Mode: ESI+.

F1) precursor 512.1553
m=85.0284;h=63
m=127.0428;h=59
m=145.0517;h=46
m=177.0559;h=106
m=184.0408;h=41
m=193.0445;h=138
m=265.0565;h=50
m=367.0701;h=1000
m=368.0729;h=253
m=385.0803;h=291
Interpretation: Unknown. It comes off at 1.5 min.

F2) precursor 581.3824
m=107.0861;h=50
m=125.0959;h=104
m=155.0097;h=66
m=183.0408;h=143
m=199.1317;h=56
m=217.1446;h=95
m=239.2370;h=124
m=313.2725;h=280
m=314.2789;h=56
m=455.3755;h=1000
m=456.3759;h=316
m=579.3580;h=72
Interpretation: No annotation. It comes off at 8.6 min.

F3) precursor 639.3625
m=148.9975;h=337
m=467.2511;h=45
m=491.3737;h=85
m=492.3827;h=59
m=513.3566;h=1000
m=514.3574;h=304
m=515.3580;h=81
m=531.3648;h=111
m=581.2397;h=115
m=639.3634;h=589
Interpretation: Unknown. It comes off at 8.8 min.

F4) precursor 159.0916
m=91.0568;h=48
m=103.0559;h=56
m=105.0685;h=94
m=115.0544;h=527 "C9H7+ (CH4N2 lost)"
m=116.0527;h=97
m=117.0566;h=868 "C8H7N+•"
m=130.0654;h=1000 "C9H8N+ (CH3N lost)"
m=131.0709;h=89
m=132.0804;h=730 "C9H10N+ (HCN lost)"
m=133.0810;h=51
m=140.0512;h=105
m=142.0645;h=259 "C10H8N+ (NH3 lost)"
m=143.0713;h=120
m=159.0926;h=133 "C10H11N2+ precursor"
Interpretation: Composition C10H11N2+; not identified further. It comes off at 0.9 min.

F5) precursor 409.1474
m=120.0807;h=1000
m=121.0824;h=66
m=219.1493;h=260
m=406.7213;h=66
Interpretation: Unassigned. It comes off at 4.2 min.

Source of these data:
Source given for the study: food metagenome
MS platform: maXis
This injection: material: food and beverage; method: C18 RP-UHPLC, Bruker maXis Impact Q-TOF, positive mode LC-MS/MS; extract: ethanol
Project: Global Foodomics dataset 3500
